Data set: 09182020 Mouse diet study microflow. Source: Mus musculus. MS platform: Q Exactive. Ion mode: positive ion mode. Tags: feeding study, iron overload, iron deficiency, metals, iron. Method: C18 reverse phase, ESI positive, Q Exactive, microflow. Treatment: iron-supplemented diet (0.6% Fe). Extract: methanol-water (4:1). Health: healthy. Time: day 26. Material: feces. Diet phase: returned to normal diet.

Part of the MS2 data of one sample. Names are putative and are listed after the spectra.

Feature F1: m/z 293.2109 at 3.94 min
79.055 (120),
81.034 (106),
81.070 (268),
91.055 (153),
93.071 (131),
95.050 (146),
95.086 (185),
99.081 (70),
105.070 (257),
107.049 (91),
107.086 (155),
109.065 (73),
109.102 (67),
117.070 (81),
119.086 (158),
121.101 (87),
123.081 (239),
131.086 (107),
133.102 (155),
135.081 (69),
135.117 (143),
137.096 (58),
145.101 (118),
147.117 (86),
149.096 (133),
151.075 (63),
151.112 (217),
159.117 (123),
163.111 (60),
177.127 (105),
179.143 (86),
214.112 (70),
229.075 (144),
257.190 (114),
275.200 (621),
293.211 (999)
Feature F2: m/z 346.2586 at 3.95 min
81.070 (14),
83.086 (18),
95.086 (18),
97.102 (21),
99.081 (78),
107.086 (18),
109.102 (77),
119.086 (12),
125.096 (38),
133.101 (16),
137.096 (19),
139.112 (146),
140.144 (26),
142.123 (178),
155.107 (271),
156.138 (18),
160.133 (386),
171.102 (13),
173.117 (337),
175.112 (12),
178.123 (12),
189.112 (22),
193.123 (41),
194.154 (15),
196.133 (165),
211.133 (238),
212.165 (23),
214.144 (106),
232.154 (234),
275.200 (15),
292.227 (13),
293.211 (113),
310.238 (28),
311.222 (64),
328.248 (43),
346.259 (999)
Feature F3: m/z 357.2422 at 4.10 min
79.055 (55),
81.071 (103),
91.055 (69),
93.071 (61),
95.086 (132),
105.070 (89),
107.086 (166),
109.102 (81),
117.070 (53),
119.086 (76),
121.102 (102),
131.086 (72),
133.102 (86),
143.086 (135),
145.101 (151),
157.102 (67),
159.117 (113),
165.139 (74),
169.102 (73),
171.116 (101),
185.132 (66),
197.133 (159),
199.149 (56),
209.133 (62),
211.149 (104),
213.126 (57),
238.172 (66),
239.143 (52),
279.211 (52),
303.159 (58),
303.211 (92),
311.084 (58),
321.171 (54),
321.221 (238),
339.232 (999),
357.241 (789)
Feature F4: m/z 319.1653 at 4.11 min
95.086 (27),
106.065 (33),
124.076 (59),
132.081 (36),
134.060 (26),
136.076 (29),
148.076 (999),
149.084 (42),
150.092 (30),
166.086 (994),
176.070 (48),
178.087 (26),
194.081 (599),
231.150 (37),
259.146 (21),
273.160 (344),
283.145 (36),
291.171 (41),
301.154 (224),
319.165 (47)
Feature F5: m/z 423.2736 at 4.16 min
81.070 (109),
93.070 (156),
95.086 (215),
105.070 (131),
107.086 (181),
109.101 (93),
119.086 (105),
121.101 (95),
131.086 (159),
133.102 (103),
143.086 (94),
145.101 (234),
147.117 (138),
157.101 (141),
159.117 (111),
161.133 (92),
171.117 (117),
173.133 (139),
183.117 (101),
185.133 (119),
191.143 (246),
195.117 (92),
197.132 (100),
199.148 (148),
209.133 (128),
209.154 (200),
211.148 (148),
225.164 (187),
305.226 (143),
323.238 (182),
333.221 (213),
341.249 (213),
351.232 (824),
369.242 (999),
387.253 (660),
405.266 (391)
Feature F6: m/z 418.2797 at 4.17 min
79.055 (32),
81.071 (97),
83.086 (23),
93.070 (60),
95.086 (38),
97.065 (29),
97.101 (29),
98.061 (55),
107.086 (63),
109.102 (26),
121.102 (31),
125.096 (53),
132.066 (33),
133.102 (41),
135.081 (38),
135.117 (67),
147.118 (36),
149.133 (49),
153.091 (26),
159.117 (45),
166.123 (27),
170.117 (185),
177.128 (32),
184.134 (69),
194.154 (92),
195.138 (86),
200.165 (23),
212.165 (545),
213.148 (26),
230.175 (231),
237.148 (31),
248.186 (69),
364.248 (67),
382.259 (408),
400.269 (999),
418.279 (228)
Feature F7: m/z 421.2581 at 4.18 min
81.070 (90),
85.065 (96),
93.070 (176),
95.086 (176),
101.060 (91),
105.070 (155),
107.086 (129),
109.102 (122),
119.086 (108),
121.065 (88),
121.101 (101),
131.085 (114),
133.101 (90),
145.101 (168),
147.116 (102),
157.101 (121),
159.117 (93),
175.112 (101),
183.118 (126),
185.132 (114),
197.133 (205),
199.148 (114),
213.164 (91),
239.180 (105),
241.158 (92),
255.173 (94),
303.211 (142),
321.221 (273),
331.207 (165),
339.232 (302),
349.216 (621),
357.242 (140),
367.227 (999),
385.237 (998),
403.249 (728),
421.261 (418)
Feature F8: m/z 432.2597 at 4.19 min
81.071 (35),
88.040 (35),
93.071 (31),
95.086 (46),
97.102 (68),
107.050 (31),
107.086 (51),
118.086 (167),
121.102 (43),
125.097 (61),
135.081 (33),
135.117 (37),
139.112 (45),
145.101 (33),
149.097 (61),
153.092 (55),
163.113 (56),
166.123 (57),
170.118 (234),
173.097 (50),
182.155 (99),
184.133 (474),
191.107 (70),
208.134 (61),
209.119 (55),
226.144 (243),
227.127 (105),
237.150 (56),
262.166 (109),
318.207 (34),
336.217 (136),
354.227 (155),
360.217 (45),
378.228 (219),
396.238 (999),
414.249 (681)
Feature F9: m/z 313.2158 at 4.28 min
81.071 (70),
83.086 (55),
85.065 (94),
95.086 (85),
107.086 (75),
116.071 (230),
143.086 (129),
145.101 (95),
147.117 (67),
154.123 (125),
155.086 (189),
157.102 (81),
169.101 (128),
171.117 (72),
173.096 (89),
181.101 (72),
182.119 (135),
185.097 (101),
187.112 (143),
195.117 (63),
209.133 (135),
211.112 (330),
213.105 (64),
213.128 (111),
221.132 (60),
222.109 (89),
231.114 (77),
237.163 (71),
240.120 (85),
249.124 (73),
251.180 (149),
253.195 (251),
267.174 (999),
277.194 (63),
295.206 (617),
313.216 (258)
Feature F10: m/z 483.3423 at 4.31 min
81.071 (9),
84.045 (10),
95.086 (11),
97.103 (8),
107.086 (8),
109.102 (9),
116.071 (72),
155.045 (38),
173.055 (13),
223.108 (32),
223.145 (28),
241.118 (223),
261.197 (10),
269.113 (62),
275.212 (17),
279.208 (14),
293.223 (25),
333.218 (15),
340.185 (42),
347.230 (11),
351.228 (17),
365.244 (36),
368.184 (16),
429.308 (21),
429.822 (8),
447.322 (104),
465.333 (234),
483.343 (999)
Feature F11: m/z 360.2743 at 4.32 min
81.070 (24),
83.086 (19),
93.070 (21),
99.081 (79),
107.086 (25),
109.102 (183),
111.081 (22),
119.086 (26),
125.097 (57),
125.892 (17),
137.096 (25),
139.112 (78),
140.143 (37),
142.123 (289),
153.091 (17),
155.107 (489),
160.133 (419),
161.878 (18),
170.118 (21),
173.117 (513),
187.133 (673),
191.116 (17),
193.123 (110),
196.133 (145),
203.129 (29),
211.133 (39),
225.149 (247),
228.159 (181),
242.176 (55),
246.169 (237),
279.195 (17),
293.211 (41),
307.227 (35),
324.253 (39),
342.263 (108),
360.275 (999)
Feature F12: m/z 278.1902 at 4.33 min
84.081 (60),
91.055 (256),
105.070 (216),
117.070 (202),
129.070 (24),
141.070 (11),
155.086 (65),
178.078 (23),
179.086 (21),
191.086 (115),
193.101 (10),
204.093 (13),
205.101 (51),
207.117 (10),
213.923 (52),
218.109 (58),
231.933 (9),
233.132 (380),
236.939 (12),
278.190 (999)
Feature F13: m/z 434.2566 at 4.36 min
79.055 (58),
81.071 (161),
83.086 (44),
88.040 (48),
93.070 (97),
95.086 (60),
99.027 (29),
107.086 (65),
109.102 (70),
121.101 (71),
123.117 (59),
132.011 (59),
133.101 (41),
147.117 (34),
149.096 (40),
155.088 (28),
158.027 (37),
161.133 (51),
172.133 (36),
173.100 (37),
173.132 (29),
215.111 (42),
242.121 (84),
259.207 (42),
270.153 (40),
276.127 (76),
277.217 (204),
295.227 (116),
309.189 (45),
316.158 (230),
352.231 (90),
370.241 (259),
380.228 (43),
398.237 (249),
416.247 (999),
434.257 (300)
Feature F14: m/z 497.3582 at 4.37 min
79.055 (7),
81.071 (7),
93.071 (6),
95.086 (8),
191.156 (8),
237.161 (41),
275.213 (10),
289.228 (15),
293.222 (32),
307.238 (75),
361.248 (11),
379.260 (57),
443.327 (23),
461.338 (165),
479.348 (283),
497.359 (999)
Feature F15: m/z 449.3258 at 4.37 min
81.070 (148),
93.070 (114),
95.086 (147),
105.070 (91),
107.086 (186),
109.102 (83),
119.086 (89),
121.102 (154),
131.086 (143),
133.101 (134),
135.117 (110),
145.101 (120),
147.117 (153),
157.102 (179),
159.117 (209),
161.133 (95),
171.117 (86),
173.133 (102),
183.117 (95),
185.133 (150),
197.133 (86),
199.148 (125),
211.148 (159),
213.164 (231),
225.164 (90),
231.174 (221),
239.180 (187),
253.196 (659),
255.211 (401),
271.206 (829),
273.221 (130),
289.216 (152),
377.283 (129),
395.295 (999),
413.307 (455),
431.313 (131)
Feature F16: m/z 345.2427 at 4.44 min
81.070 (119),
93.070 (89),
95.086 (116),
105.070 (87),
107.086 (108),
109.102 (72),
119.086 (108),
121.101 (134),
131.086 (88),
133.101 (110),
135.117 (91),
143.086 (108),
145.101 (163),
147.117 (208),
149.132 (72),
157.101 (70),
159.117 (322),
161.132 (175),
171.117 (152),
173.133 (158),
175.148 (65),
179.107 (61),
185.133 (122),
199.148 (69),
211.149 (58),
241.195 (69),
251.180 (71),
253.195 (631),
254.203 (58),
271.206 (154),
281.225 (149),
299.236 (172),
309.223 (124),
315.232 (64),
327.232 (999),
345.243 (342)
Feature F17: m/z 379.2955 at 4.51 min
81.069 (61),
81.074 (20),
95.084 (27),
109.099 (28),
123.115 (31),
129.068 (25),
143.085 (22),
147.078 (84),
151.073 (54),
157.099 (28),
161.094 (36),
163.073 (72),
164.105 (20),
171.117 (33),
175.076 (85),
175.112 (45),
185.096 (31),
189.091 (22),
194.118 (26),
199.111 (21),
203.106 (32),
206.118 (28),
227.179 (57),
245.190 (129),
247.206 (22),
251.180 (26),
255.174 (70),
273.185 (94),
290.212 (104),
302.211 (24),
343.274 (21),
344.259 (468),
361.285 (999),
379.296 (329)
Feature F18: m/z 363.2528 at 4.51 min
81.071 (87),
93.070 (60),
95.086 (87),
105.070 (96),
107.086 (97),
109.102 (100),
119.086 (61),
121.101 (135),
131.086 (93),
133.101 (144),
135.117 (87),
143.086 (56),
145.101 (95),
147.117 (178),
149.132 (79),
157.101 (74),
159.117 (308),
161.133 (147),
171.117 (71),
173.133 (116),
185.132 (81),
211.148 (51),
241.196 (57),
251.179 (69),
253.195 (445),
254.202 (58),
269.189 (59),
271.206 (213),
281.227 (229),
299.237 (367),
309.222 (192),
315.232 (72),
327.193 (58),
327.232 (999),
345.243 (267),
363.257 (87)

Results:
F1 (293.2109): Composition C18H29O3+; not identified further.
Annotated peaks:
- 293.211 C18H29O3+ precursor
- 275.200 C18H27O2+ loss of H2O
- 257.190 C18H25O+ loss of 2 H2O
- 179.143 C12H19O+
- 177.127 C12H17O+
- 163.111 C11H15O+
- 159.117 C12H15+
- 151.112 C10H15O+
- 151.075 C9H11O2+
- 149.096 C10H13O+
- 147.117 C11H15+
- 145.101 C11H13+
- 137.096 C9H13O+
- 135.081 C9H11O+
- 133.102 C10H13+
- 131.086 C10H11+
- 123.081 C8H11O+
- 119.086 C9H11+
- 117.070 C9H9+
- 109.102 C8H13+
- 109.065 C7H9O+
- 107.086 C8H11+
- 107.049 C7H7O+
- 105.070 C8H9+
- 99.081 C6H11O+
- 95.086 C7H11+
- 95.050 C6H7O+
- 93.071 C7H9+
- 91.055 C7H7+
- 81.070 C6H9+
- 81.034 C5H5O+
- 79.055 C6H7+
F2 (346.2586): C18H36NO5+; most likely C18H35NO5 as [M+H]+. No structure assigned.
Annotated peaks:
- 346.259 C18H36NO5+ precursor
- 328.248 C18H34NO4+ loss of H2O
- 311.222 C18H31O4+ loss of H2O + NH3
- 310.238 C18H32NO3+ loss of 2 H2O
- 293.211 C18H29O3+ loss of 2 H2O + NH3
- 232.154 C11H22NO4+
- 214.144 C11H20NO3+
- 212.165 C12H22NO2+
- 189.112 C9H17O4+
- 173.117 C9H17O3+
- 160.133 C8H18NO2+
- 156.138 C9H18NO+
- 155.107 C9H15O2+
- 142.123 C8H16NO+
- 140.144 C9H18N+
- 139.112 C9H15O+
- 137.096 C9H13O+
- 133.101 C10H13+
- 125.096 C8H13O+
- 109.102 C8H13+
- 107.086 C8H11+
- 99.081 C6H11O+
- 97.102 C7H13+
- 95.086 C7H11+
- 83.086 C6H11+
F3 (357.2422): Composition C23H33O3+; not identified further.
Structure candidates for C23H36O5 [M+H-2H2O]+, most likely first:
- CC(CC(=O)O)C1CCC2C3C(=O)CC4CC(O)CCC4(C)C3CC(O)C12C: 0.34
- CC(CCC(=O)O)C1CCC2C3C(O)CC4CC(O)CCC4(C)C3CC3OC312: 0.14
- none of these: 0.52
Annotated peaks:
- 357.241 C23H33O3+ precursor
- 339.232 C23H31O2+ loss of H2O
- 321.221 C23H29O+ loss of 2 H2O
- 303.211 C23H27+ loss of 3 H2O
- 279.211 C21H27+ loss of C2H6O3
- 239.143 C17H19O+
- 211.149 C16H19+
- 209.133 C16H17+
- 199.149 C15H19+
- 197.133 C15H17+
- 185.132 C14H17+
- 171.116 C13H15+
- 169.102 C13H13+
- 159.117 C12H15+
- 157.102 C12H13+
- 145.101 C11H13+
- 143.086 C11H11+
- 133.102 C10H13+
- 131.086 C10H11+
- 119.086 C9H11+
- 117.070 C9H9+
- 109.102 C8H13+
- 107.086 C8H11+
- 105.070 C8H9+
- 95.086 C7H11+
- 93.071 C7H9+
- 91.055 C7H7+
- 81.071 C6H9+
- 79.055 C6H7+
F4 (319.1653): C17H23N2O4+; most likely C17H22N2O4 as [M+H]+. No structure assigned.
Annotated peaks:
- 319.165 C17H23N2O4+ precursor
- 301.154 C17H21N2O3+ loss of H2O
- 291.171 C16H23N2O3+ loss of CO
- 273.160 C16H21N2O2+ loss of CH2O2
- 194.081 C10H12NO3+
- 176.070 C10H10NO2+
- 166.086 C9H12NO2+
- 148.076 C9H10NO+
- 124.076 C7H10NO+
F5 (423.2736): Level 3: related to the [M+H]+ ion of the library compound, CC(CCC(=O)O)C1CCC2C3C(=O)C(O)C4CC(O)CCC4(C)C3CCC12C, with +O (+15.9949 Da). Formula C24H38O6, [M+H]+. The link is tentative.
Annotated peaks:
- 405.266 C24H37O5+ loss of H2O
- 387.253 C24H35O4+ loss of 2 H2O
- 369.242 C24H33O3+ loss of 3 H2O
- 351.232 C24H31O2+ loss of H8O4
- 341.249 C23H33O2+ loss of CH6O4
- 333.221 C24H29O+ loss of H10O5
- 323.238 C23H31O+
- 225.164 C17H21+
- 211.148 C16H19+
- 199.148 C15H19+
- 197.132 C15H17+
- 185.133 C14H17+
- 183.117 C14H15+
- 173.133 C13H17+
- 171.117 C13H15+
- 161.133 C12H17+
- 159.117 C12H15+
- 157.101 C12H13+
- 147.117 C11H15+
- 145.101 C11H13+
- 143.086 C11H11+
- 133.102 C10H13+
- 131.086 C10H11+
- 119.086 C9H11+
- 109.101 C8H13+
- 107.086 C8H11+
- 105.070 C8H9+
- 95.086 C7H11+
- 93.070 C7H9+
- 81.070 C6H9+
F6 (418.2797): C21H40NO7+; most likely C21H39NO7 as [M+H]+. No structure assigned.
Annotated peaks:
- 418.279 C21H40NO7+ precursor
- 400.269 C21H38NO6+ loss of H2O
- 382.259 C21H36NO5+ loss of 2 H2O
- 364.248 C21H34NO4+ loss of 3 H2O
- 248.186 C12H26NO4+
- 230.175 C12H24NO3+
- 212.165 C12H22NO2+
- 195.138 C12H19O2+
- 194.154 C12H20NO+
- 184.134 C10H18NO2+
- 170.117 C9H16NO2+
- 159.117 C12H15+
- 149.133 C11H17+
- 133.102 C10H13+
- 125.096 C8H13O+
- 107.086 C8H11+
- 98.061 C5H8NO+
- 93.070 C7H9+
- 81.071 C6H9+
F7 (421.2581): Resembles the [M+H]+ spectrum of a known compound (CC(CCC(=O)O)C1CCC2C3C(=O)C(O)C4CC(O)CCC4(C)C3CCC12C, m/z 407.2792); the precursor differs by +O -H2. So [M+H]+ of C24H36O6. The link is tentative.
Annotated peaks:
- 421.261 C24H37O6+ precursor
- 403.249 C24H35O5+ loss of H2O
- 385.237 C24H33O4+ loss of 2 H2O
- 367.227 C24H31O3+ loss of 3 H2O
- 349.216 C24H29O2+ loss of H8O4
- 339.232 C23H31O2+ loss of CH6O4
- 331.207 C24H27O+ loss of H10O5
- 321.221 C23H29O+
- 239.180 C18H23+
- 199.148 C15H19+
- 197.133 C15H17+
- 185.132 C14H17+
- 183.118 C14H15+
- 175.112 C12H15O+
- 159.117 C12H15+
- 157.101 C12H13+
- 147.116 C11H15+
- 145.101 C11H13+
- 133.101 C10H13+
- 131.085 C10H11+
- 121.065 C8H9O+
- 119.086 C9H11+
- 109.102 C8H13+
- 107.086 C8H11+
- 105.070 C8H9+
- 95.086 C7H11+
- 93.070 C7H9+
- 81.070 C6H9+
F8 (432.2597): C21H38NO8+ fits the precursor and fragments; [M+H]+ of C21H37NO8. Structure not assigned.
Annotated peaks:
- 414.249 C21H36NO7+ loss of H2O
- 396.238 C21H34NO6+ loss of 2 H2O
- 378.228 C21H32NO5+ loss of 3 H2O
- 360.217 C21H30NO4+ loss of H8O4
- 354.227 C19H32NO5+ loss of C2H6O3
- 336.217 C19H30NO4+ loss of C2H8O4
- 262.166 C12H24NO5+
- 237.150 C14H21O3+
- 226.144 C12H20NO3+
- 209.119 C12H17O3+
- 208.134 C12H18NO2+
- 191.107 C12H15O2+
- 184.133 C10H18NO2+
- 182.155 C11H20NO+
- 173.097 C12H13O+
- 170.118 C9H16NO2+
- 166.123 C10H16NO+
- 163.113 C11H15O+
- 153.092 C9H13O2+
- 149.097 C10H13O+
- 139.112 C9H15O+
- 125.097 C8H13O+
- 118.086 C5H12NO2+
- 107.086 C8H11+
- 97.102 C7H13+
- 95.086 C7H11+
F9 (313.2158): Composition C21H29O2+; not identified further.
Annotated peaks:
- 313.216 C21H29O2+ precursor
- 295.206 C21H27O+ loss of H2O
- 267.174 C19H23O+ loss of C2H6O
- 253.195 C19H25+ loss of C2H4O2
- 251.180 C19H23+ loss of C2H6O2
- 213.128 C15H17O+
- 211.112 C15H15O+
- 209.133 C16H17+
- 195.117 C15H15+
- 187.112 C13H15O+
- 185.097 C13H13O+
- 181.101 C14H13+
- 173.096 C12H13O+
- 171.117 C13H15+
- 169.101 C13H13+
- 157.102 C12H13+
- 155.086 C12H11+
- 147.117 C11H15+
- 145.101 C11H13+
- 143.086 C11H11+
- 107.086 C8H11+
- 95.086 C7H11+
- 85.065 C5H9O+
- 83.086 C6H11+
- 81.071 C6H9+
F10 (483.3423): Composition C26H47N2O6+; not identified further.
Structure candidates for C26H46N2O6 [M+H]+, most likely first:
- COC(C(=O)NC1CCCCN(CCC2CCCCC2)C1=O)C(O)C(O)C(O)C=CC(C)(C)C (in silico): 0.11
- none of these: 0.89
Annotated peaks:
- 483.343 C26H47N2O6+ precursor
- 465.333 C26H45N2O5+ loss of H2O
- 447.322 C26H43N2O4+ loss of 2 H2O
- 365.244 C20H33N2O4+
- 351.228 C19H31N2O4+
- 293.223 C17H29N2O2+
- 279.208 C16H27N2O2+
- 275.212 C17H27N2O+
- 269.113 C12H17N2O5+
- 261.197 C16H25N2O+
- 241.118 C11H17N2O4+
- 223.145 C12H19N2O2+
- 223.108 C11H15N2O3+
- 173.055 C6H9N2O4+
- 155.045 C6H7N2O3+
- 116.071 C5H10NO2+
- 95.086 C7H11+
- 84.045 C4H6NO+
F11 (360.2743): C19H38NO5+; most likely C19H37NO5 as [M+H]+. No structure assigned.
Annotated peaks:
- 360.275 C19H38NO5+ precursor
- 324.253 C19H34NO3+ loss of 2 H2O
- 307.227 C19H31O3+ loss of 2 H2O + NH3
- 293.211 C18H29O3+ loss of CH9NO2
- 242.176 C13H24NO3+
- 228.159 C12H22NO3+
- 203.129 C10H19O4+
- 196.133 C11H18NO2+
- 193.123 C12H17O2+
- 187.133 C10H19O3+
- 173.117 C9H17O3+
- 160.133 C8H18NO2+
- 155.107 C9H15O2+
- 142.123 C8H16NO+
- 140.143 C9H18N+
- 139.112 C9H15O+
- 125.097 C8H13O+
- 109.102 C8H13+
- 99.081 C6H11O+
F12 (278.1902): Putatively Amitriptyline (C20H23N, [M+H]+): CN(C)CCC=C1c2ccccc2CCc2ccccc21.
Annotated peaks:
- 278.190 C20H24N+ precursor
- 233.132 C18H17+ loss of C2H7N
- 218.109 C17H14+•
- 207.117 C16H15+ (piece *C=C1c2ccccc2CCc2ccccc21)
- 205.101 C16H13+ (piece *C=C1c2ccccc2CCc2ccccc21)
- 193.101 C15H13+ loss of C5H11N
- 191.086 C15H11+ loss of C5H13N
- 179.086 C14H11+ loss of C6H13N
- 155.086 C12H11+
- 141.070 C11H9+
- 129.070 C10H9+
- 117.070 C9H9+
- 105.070 C8H9+
- 91.055 C7H7+ benzyl/tropylium
- 84.081 C5H10N+
F13 (434.2566): C21H40NO6S+; most likely C21H39NO6S as [M+H]+. No structure assigned.
Annotated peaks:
- 434.257 C21H40NO6S+ precursor
- 416.247 C21H38NO5S+ loss of H2O
- 398.237 C21H36NO4S+ loss of 2 H2O
- 370.241 C20H36NO3S+ loss of CH2O2 + H2O
- 352.231 C20H34NO2S+ loss of CH6O4
- 316.158 C15H26NO4S+
- 309.189 C18H29O2S+
- 295.227 C18H31O3+
- 277.217 C18H29O2+
- 276.127 C12H22NO4S+
- 259.207 C18H27O+
- 242.121 C12H20NO2S+
- 215.111 C11H19O2S+
- 161.133 C12H17+
- 149.096 C10H13O+
- 133.101 C10H13+
- 132.011 C4H6NO2S+
- 123.117 C9H15+
- 109.102 C8H13+
- 107.086 C8H11+
- 95.086 C7H11+
- 93.070 C7H9+
- 88.040 C3H6NO2+
- 83.086 C6H11+
- 81.071 C6H9+
- 79.055 C6H7+
F14 (497.3582): C27H49N2O6+; most likely C27H48N2O6 as [M+H]+. No structure assigned.
Annotated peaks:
- 497.359 C27H49N2O6+ precursor
- 479.348 C27H47N2O5+ loss of H2O
- 461.338 C27H45N2O4+ loss of 2 H2O
- 443.327 C27H43N2O3+ loss of 3 H2O
- 379.260 C21H35N2O4+
- 307.238 C18H31N2O2+
- 289.228 C18H29N2O+
- 237.161 C13H21N2O2+
F15 (449.3258): Composition C27H45O5+; not identified further.
Annotated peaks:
- 413.307 C27H41O3+ loss of 2 H2O
- 395.295 C27H39O2+ loss of 3 H2O
- 289.216 C19H29O2+
- 273.221 C19H29O+
- 271.206 C19H27O+
- 255.211 C19H27+
- 239.180 C18H23+
- 231.174 C16H23O+
- 225.164 C17H21+
- 213.164 C16H21+
- 211.148 C16H19+
- 199.148 C15H19+
- 197.133 C15H17+
- 185.133 C14H17+
- 183.117 C14H15+
- 173.133 C13H17+
- 171.117 C13H15+
- 161.133 C12H17+
- 159.117 C12H15+
- 157.102 C12H13+
- 147.117 C11H15+
- 145.101 C11H13+
- 133.101 C10H13+
- 131.086 C10H11+
- 119.086 C9H11+
- 109.102 C8H13+
- 107.086 C8H11+
- 105.070 C8H9+
- 95.086 C7H11+
- 93.070 C7H9+
- 81.070 C6H9+
F16 (345.2427): Level 3: related to the [M+H-H2O]+ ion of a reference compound, CC1(C(=O)O)CCCC2(C)C1CCC13CC(CCC21)C1(CO)OC31, with +C2H4 (+28.0313 Da). Ion formula C22H33O3+. The scaffold is a hypothesis.
Annotated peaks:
- 345.243 C22H33O3+ precursor
- 327.232 C22H31O2+ loss of H2O
- 315.232 C21H31O2+ loss of CH2O
- 309.223 C22H29O+ loss of 2 H2O
- 271.206 C19H27O+ loss of C3H6O2
- 253.195 C19H25+ loss of C3H8O3
- 241.195 C18H25+
- 211.149 C16H19+
- 199.148 C15H19+
- 185.133 C14H17+
- 179.107 C11H15O2+
- 175.148 C13H19+
- 173.133 C13H17+
- 171.117 C13H15+
- 161.132 C12H17+
- 159.117 C12H15+
- 157.101 C12H13+
- 149.132 C11H17+
- 147.117 C11H15+
- 145.101 C11H13+
- 143.086 C11H11+
- 133.101 C10H13+
- 131.086 C10H11+
- 119.086 C9H11+
- 109.102 C8H13+
- 107.086 C8H11+
- 105.070 C8H9+
- 95.086 C7H11+
- 93.070 C7H9+
- 81.070 C6H9+
F17 (379.2955): C22H39N2O3+; most likely C22H38N2O3 as [M+H]+. No structure assigned.
Annotated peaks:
- 379.296 C22H39N2O3+ precursor
- 361.285 C22H37N2O2+ loss of H2O
- 344.259 C22H34NO2+ loss of H2O + NH3
- 290.212 C18H28NO2+ loss of C4H11NO
- 245.190 C17H25O+
- 175.112 C12H15O+
- 175.076 C11H11O2+
F18 (363.2528): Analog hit: aphidicolin | CC1(CO)C(O)CCC2(C)C1CCC1CC3CC12CCC3(O)CO | [M+H-H2O]+ | delta +42.0106 | +C2H2O. That gives C22H35O4+. The link is tentative.
Annotated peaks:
- 363.257 C22H35O4+ precursor
- 345.243 C22H33O3+ loss of H2O
- 327.232 C22H31O2+ loss of 2 H2O
- 315.232 C21H31O2+ loss of CH4O2
- 309.222 C22H29O+ loss of 3 H2O
- 299.237 C21H31O+ loss of CH2O2 + H2O
- 185.132 C14H17+
- 173.133 C13H17+
- 171.117 C13H15+
- 161.133 C12H17+
- 159.117 C12H15+
- 157.101 C12H13+
- 149.132 C11H17+
- 147.117 C11H15+
- 145.101 C11H13+
- 143.086 C11H11+
- 133.101 C10H13+
- 131.086 C10H11+
- 119.086 C9H11+
- 109.102 C8H13+
- 107.086 C8H11+
- 105.070 C8H9+
- 95.086 C7H11+
- 93.070 C7H9+
- 81.071 C6H9+
